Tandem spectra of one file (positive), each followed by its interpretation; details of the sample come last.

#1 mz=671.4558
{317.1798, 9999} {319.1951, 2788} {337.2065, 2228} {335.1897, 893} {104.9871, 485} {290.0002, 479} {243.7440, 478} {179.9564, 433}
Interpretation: Unassigned. tR 7.5 min.

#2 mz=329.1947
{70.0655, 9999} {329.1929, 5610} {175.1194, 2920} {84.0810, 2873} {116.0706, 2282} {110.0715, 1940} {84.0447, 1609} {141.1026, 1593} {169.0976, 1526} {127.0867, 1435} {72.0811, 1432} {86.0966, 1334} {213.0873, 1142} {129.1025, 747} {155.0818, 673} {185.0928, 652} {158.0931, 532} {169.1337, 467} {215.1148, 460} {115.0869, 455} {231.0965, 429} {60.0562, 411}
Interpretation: Likely formula C13H24N6O4 ([M+H]+, ion C13H25N6O4+). Class: Polypeptides. (p = 0.94). tR 0.3 min.
Assigned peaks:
329.1929 C13H25N6O4+ precursor
215.1148 C8H15N4O3+
213.0873 C9H13N2O4+
185.0928 C8H13N2O3+
175.1194 C6H15N4O2+
169.1337 C9H17N2O+
169.0976 C8H13N2O2+
158.0931 C6H12N3O2+
155.0818 C7H11N2O2+
141.1026 C7H13N2O+
129.1025 C6H13N2O+
127.0867 C6H11N2O+
116.0706 C5H10NO2+
115.0869 C5H11N2O+
110.0715 C5H8N3+
86.0966 C5H12N+
84.0810 C5H10N+
84.0447 C4H6NO+
72.0811 C4H10N+
70.0655 C4H8N+
Candidates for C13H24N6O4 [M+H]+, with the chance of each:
H-Gly-Pro-Arg-OH, NCC(=O)N1CCCC1C(=O)NC(CCCN=C(N)N)C(=O)O, p=23%
other, p=77%

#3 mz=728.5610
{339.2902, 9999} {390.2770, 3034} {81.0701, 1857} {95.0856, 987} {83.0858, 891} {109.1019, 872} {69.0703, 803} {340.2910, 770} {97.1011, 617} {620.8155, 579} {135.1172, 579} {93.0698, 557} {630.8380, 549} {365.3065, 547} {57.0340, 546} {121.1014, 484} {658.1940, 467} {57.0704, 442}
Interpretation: The ion is C41H79NO7P+. Class: Glycerophospholipids. (p = 1.00). tR 11.7 min.
Assigned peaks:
390.2770 C20H41NO4P+
365.3065 C23H41O3+
339.2902 C21H39O3+
135.1172 C10H15+
121.1014 C9H13+
109.1019 C8H13+
97.1011 C7H13+
95.0856 C7H11+
93.0698 C7H9+
83.0858 C6H11+
81.0701 C6H9+
69.0703 C5H9+
57.0704 C4H9+
57.0340 C3H5O+

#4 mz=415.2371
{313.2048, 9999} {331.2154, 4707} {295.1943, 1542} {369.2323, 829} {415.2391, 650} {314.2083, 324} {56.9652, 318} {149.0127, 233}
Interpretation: Unassigned. tR 7.6 min.

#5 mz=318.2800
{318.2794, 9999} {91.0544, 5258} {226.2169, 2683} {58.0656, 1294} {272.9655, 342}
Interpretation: Likely formula C21H36NO ([M]+, ion C21H36NO+). Class: Benzene and substituted derivatives. (p = 0.94). tR 4.5 min.
Assigned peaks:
318.2794 C21H36NO+ precursor
226.2169 C14H28NO+ loss of C7H8
91.0544 C7H7+
58.0656 C3H8N+
Candidates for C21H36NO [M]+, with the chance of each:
CC(=O)CCCCCCCCCC[N+](C)(C)Cc1ccccc1 (in silico), p=23%
other, p=77%

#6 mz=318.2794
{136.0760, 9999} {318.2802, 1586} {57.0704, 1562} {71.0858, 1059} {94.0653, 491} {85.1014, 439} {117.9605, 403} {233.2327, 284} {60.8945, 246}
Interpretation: The ion is C21H36NO+. (p = 0.99). tR 8.0 min.
Assigned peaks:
318.2802 C21H36NO+ precursor
136.0760 C8H10NO+
94.0653 C6H8N+
85.1014 C6H13+
71.0858 C5H11+
57.0704 C4H9+

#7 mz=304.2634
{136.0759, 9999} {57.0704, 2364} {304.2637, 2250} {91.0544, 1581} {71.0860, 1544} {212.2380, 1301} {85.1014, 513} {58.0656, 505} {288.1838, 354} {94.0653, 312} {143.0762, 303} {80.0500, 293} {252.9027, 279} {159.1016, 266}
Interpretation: The ion is C20H34NO+. (p = 0.99). tR 7.5 min.
Assigned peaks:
304.2637 C20H34NO+ precursor
212.2380 C14H30N+ loss of C6H4O
136.0759 C8H10NO+
91.0544 C7H7+
85.1014 C6H13+
71.0860 C5H11+
58.0656 C3H8N+
57.0704 C4H9+
Candidates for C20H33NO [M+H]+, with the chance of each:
N-(4-dodecylphenyl)acetamide, CCCCCCCCCCCCc1ccc(NC(C)=O)cc1, p=10%
other, p=90%

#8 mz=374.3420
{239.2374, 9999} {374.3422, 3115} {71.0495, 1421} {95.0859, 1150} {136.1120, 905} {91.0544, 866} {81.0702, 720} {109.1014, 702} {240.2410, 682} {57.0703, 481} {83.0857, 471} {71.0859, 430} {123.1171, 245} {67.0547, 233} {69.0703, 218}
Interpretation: Likely formula C25H44NO ([M]+, ion C25H44NO+). Class: Benzene and substituted derivatives. (p = 0.88). tR 6.5 min.
Assigned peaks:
374.3422 C25H44NO+ precursor
239.2374 C16H31O+
136.1120 C9H14N+
109.1014 C8H13+
95.0859 C7H11+
91.0544 C7H7+
83.0857 C6H11+
81.0702 C6H9+
71.0859 C5H11+
71.0495 C4H7O+
57.0703 C4H9+
Candidates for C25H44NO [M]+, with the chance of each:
CCCCCCCCCCCC(=O)CCCC[N+](C)(C)Cc1ccccc1 (in silico), p=15%
CCCCCCCCCCCCC(=O)CCC[N+](C)(C)Cc1ccccc1 (in silico), p=6%
other, p=79%

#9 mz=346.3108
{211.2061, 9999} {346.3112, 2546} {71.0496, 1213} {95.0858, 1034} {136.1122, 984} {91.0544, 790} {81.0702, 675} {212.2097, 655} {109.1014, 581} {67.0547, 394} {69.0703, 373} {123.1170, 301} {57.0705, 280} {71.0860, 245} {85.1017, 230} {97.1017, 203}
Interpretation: Likely formula C23H40NO ([M]+, ion C23H40NO+). Class: Benzene and substituted derivatives. (p = 0.97). tR 5.9 min.
Assigned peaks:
346.3112 C23H40NO+ precursor
211.2061 C14H27O+
136.1122 C9H14N+
109.1014 C8H13+
95.0858 C7H11+
91.0544 C7H7+
81.0702 C6H9+
71.0496 C4H7O+
Candidates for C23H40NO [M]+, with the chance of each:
CCCCCCCCCCC(=O)CCC[N+](C)(C)Cc1ccccc1 (in silico), p=17%
other, p=83%

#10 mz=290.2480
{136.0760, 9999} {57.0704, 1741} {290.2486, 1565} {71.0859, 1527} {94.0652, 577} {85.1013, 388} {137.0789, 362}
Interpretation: Likely formula C19H31NO ([M+H]+, ion C19H32NO+). (p = 0.97). tR 7.4 min.
Assigned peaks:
290.2486 C19H32NO+ precursor
136.0760 C8H10NO+
94.0652 C6H8N+
71.0859 C5H11+
57.0704 C4H9+

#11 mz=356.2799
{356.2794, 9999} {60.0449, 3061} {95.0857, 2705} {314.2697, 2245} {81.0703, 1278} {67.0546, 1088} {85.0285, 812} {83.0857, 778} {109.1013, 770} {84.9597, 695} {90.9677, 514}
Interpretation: The ion is C20H38NO4+. (p = 1.00). tR 5.3 min.
Assigned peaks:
356.2794 C20H38NO4+ precursor
314.2697 C18H36NO3+ loss of C2H2O
109.1013 C8H13+
95.0857 C7H11+
85.0285 C4H5O2+
83.0857 C6H11+
81.0703 C6H9+
67.0546 C5H7+
60.0449 C2H6NO+

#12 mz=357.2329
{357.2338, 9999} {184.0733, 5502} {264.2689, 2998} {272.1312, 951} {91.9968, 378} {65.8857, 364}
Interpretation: No confident match or formula. tR 9.3 min.

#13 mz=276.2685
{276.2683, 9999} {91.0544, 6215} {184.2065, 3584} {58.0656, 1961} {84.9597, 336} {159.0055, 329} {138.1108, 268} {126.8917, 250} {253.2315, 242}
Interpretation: The ion is C19H34N+. Class: Benzene and substituted derivatives. (p = 1.00). tR 5.4 min.
Assigned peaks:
276.2683 C19H34N+ precursor
184.2065 C12H26N+ loss of C7H8
91.0544 C7H7+
58.0656 C3H8N+

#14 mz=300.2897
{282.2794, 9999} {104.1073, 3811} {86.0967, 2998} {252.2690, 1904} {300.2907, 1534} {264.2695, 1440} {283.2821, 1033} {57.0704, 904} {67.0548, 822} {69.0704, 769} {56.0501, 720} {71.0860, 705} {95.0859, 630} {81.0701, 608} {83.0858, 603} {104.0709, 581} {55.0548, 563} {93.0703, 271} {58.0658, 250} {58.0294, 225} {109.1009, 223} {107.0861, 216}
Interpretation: Likely formula C18H37NO2 ([M+H]+, ion C18H38NO2+). (p = 0.96). tR 5.8 min.
Assigned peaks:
300.2907 C18H38NO2+ precursor
282.2794 C18H36NO+ loss of H2O
264.2695 C18H34N+ loss of 2 H2O
252.2690 C17H34N+ loss of CH4O2
104.1073 C5H14NO+
104.0709 C4H10NO2+
95.0859 C7H11+
86.0967 C5H12N+
83.0858 C6H11+
81.0701 C6H9+
71.0860 C5H11+
69.0704 C5H9+
67.0548 C5H7+
57.0704 C4H9+
56.0501 C3H6N+
55.0548 C4H7+

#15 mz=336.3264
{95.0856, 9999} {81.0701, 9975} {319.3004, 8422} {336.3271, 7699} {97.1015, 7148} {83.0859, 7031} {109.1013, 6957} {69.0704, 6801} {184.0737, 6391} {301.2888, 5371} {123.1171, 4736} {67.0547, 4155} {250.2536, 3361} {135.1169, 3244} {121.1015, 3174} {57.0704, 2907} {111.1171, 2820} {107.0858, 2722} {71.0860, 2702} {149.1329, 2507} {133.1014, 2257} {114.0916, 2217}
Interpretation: Formula only (level 4): C22H41NO, [M+H]+. tR 8.6 min.
Assigned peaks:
336.3271 C22H42NO+ precursor
319.3004 C22H39O+ loss of NH3
301.2888 C22H37+ loss of H2O + NH3
250.2536 C17H32N+ loss of C5H10O
149.1329 C11H17+
135.1169 C10H15+
133.1014 C10H13+
123.1171 C9H15+
121.1015 C9H13+
114.0916 C6H12NO+
111.1171 C8H15+
109.1013 C8H13+
107.0858 C8H11+
97.1015 C7H13+
95.0856 C7H11+
83.0859 C6H11+
81.0701 C6H9+
71.0860 C5H11+
69.0704 C5H9+
67.0547 C5H7+
57.0704 C4H9+

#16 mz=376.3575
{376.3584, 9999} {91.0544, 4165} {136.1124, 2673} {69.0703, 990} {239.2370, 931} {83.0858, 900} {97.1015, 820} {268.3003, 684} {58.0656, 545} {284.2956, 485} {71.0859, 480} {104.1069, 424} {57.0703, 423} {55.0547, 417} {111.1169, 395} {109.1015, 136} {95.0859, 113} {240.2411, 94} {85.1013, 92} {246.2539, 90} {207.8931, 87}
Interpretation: Likely formula C25H46NO ([M]+, ion C25H46NO+). Class: Benzene and substituted derivatives. (p = 0.71). tR 6.3 min.
Assigned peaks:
376.3584 C25H46NO+ precursor
284.2956 C18H38NO+ loss of C7H8
268.3003 C18H38N+
239.2370 C16H31O+
136.1124 C9H14N+
111.1169 C8H15+
104.1069 C5H14NO+
97.1015 C7H13+
91.0544 C7H7+
83.0858 C6H11+
71.0859 C5H11+
69.0703 C5H9+
58.0656 C3H8N+
57.0703 C4H9+
55.0547 C4H7+
Candidates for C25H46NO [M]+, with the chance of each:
CCCCCCCCCCCCCCCC(O)[N+](C)(C)Cc1ccccc1 (in silico), p=12%
benzyl-(2-hydroxyhexadecyl)-dimethylazanium, CCCCCCCCCCCCCCC(O)C[N+](C)(C)Cc1ccccc1, p=3%
other, p=85%

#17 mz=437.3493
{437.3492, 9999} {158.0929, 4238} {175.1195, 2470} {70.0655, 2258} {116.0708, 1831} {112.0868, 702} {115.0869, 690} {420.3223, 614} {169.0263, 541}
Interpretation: Tentative: FA 18:2 amide of arginine (C24H44N4O3, [M+H]+). Class: N-acyl amide. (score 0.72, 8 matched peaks). tR 5.8 min.
Assigned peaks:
437.3492 C24H45N4O3+ precursor
420.3223 C24H42N3O3+ loss of NH3
175.1195 C6H15N4O2+
158.0929 C6H12N3O2+
116.0708 C5H10NO2+
115.0869 C5H11N2O+
112.0868 C5H10N3+
70.0655 C4H8N+

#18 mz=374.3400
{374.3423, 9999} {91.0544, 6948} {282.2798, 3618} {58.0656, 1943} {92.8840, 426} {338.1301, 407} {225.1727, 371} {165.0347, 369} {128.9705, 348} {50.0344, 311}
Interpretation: Likely formula C25H44NO ([M]+, ion C25H44NO+). Class: Benzene and substituted derivatives. (p = 0.96). tR 5.8 min.
Assigned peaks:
374.3423 C25H44NO+ precursor
282.2798 C18H36NO+ loss of C7H8
91.0544 C7H7+
58.0656 C3H8N+
Candidates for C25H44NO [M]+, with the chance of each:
benzyl-hexadecanoyl-dimethylazanium, CCCCCCCCCCCCCCCC(=O)[N+](C)(C)Cc1ccccc1, p=16%
CC(=O)CCCCCCCCCCCCCC[N+](C)(C)Cc1ccccc1 (in silico), p=14%
other, p=70%

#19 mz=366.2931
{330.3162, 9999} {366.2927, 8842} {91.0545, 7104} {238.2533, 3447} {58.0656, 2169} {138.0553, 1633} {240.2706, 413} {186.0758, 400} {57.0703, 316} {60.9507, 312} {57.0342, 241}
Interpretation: Likely formula C23H40ClN ([M+H]+, ion C23H41ClN+). Class: Benzene and substituted derivatives. (p = 0.93). tR 6.4 min.
Assigned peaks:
366.2927 C23H41ClN+ precursor
330.3162 C23H40N+ loss of HCl
238.2533 C16H32N+
91.0545 C7H7+
58.0656 C3H8N+

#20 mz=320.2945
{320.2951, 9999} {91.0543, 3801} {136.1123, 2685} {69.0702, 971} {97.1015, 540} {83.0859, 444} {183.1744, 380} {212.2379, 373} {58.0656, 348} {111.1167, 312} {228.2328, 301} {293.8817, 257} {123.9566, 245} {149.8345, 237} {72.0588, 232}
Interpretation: The ion is C21H38NO+. Class: Benzene and substituted derivatives. (p = 1.00). tR 5.0 min.
Assigned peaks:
320.2951 C21H38NO+ precursor
228.2328 C14H30NO+ loss of C7H8
212.2379 C14H30N+
183.1744 C12H23O+
136.1123 C9H14N+
111.1167 C8H15+
97.1015 C7H13+
91.0543 C7H7+
83.0859 C6H11+
69.0702 C5H9+
58.0656 C3H8N+

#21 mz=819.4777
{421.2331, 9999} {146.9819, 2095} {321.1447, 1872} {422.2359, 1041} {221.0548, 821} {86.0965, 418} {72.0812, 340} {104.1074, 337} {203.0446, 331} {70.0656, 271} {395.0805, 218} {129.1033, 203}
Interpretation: The ion is C36H78NaO14P2+. Class: Organic phosphoric acids and derivatives. (p = 0.99). tR 6.5 min.
Assigned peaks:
421.2331 C18H39NaO7P+
321.1447 C12H27NaO6P+
221.0548 C6H15NaO5P+

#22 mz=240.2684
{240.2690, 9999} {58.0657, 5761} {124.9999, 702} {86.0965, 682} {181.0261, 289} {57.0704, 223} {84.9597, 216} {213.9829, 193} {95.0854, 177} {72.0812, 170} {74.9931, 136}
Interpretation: The ion is C16H34N+. (p = 0.98). tR 6.6 min.
Assigned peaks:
240.2690 C16H34N+ precursor
86.0965 C5H12N+
58.0657 C3H8N+
Candidates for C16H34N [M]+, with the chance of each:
dimethyl-prop-2-enyl-undecylazanium, C=CC[N+](C)(C)CCCCCCCCCCC, p=32%
other, p=68%

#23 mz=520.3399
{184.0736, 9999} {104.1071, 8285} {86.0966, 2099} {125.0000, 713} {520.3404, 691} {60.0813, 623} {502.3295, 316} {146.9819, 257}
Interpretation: Likely formula C26H50NO7P ([M+H]+, ion C26H51NO7P+). Class: Glycerophospholipids. (p = 0.97). tR 6.1 min.
Assigned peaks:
520.3404 C26H51NO7P+ precursor
184.0736 C5H15NO4P+
125.0000 C2H6O4P+
104.1071 C5H14NO+
86.0966 C5H12N+
60.0813 C3H10N+

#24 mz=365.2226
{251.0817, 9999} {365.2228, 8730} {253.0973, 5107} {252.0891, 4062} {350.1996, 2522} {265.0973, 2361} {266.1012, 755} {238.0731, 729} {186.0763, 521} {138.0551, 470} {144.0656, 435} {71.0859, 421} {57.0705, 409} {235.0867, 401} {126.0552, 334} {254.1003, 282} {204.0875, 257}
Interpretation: Likely formula C23H28N2O2 ([M+H]+, ion C23H29N2O2+). Class: Anthracenes. (p = 0.97). tR 8.4 min.
Assigned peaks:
365.2228 C23H29N2O2+ precursor
350.1996 C22H26N2O2+•
265.0973 C16H13N2O2+
253.0973 C15H13N2O2+
252.0891 C15H12N2O2+•
251.0817 C15H11N2O2+
235.0867 C15H11N2O+
138.0551 C7H8NO2+
71.0859 C5H11+
57.0705 C4H9+
Candidates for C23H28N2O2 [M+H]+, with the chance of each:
1-(methylamino)-4-(octylamino)anthracene-9,10-dione, CCCCCCCCNc1ccc(NC)c2c1C(=O)c1ccccc1C2=O, p=47%
1-(2-ethylhexylamino)-4-(methylamino)anthracene-9,10-dione, CCCCC(CC)CNc1ccc(NC)c2c1C(=O)c1ccccc1C2=O, p=18%
other, p=35%

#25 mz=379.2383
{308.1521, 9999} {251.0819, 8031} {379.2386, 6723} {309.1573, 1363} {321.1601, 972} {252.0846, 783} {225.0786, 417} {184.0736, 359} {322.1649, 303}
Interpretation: Likely formula C24H30N2O2 ([M+H]+, ion C24H31N2O2+). Class: Anthracenes. (p = 1.00). tR 8.8 min.
Assigned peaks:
379.2386 C24H31N2O2+ precursor
321.1601 C20H21N2O2+ loss of C4H10
308.1521 C19H20N2O2+•
251.0819 C15H11N2O2+
Candidates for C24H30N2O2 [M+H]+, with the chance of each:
1,4-bis(pentylamino)anthracene-9,10-dione, CCCCCNc1ccc(NCCCCC)c2c1C(=O)c1ccccc1C2=O, p=48%
1,4-bis(3-methylbutylamino)anthracene-9,10-dione, CC(C)CCNc1ccc(NCCC(C)C)c2c1C(=O)c1ccccc1C2=O, p=5%
1,4-bis(2-methylbutylamino)anthracene-9,10-dione, CCC(C)CNc1ccc(NCC(C)CC)c2c1C(=O)c1ccccc1C2=O, p=4%
1,5-bis(pentylamino)anthracene-9,10-dione, CCCCCNc1cccc2c1C(=O)c1cccc(NCCCCC)c1C2=O, p=3%
other, p=40%

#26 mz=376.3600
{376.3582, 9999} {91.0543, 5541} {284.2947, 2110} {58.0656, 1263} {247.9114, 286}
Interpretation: Likely formula C25H46NO ([M]+, ion C25H46NO+). Class: Benzene and substituted derivatives. (p = 0.97). tR 5.6 min.
Assigned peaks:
376.3582 C25H46NO+ precursor
284.2947 C18H38NO+ loss of C7H8
91.0543 C7H7+
58.0656 C3H8N+
Candidates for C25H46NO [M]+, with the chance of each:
C[N+](C)(CCCCCCCCCCCCCCCCO)Cc1ccccc1 (in silico), p=18%
other, p=82%

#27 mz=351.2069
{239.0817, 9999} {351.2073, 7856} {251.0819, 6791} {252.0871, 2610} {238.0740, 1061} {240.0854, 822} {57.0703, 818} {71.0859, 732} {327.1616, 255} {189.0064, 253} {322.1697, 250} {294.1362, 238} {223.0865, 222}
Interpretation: Likely formula C22H26N2O2 ([M+H]+, ion C22H27N2O2+). Class: Anthracenes. (p = 0.99). tR 7.8 min.
Assigned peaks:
351.2073 C22H27N2O2+ precursor
251.0819 C15H11N2O2+
239.0817 C14H11N2O2+
238.0740 C14H10N2O2+•
71.0859 C5H11+
57.0703 C4H9+
Candidates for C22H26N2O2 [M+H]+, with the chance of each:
CCCCC(CC)CNc1ccc(N)c2c1C(=O)c1ccccc1C2=O (in silico), p=7%
1-amino-4-(octylamino)anthracene-9,10-dione, CCCCCCCCNc1ccc(N)c2c1C(=O)c1ccccc1C2=O, p=6%
other, p=87%

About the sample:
Source: Mus musculus
MS platform: Q Exactive
Extract: methanol-water (1:1)
Method: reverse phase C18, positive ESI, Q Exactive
Dataset: ABX 3D Mouse Plates 1-16
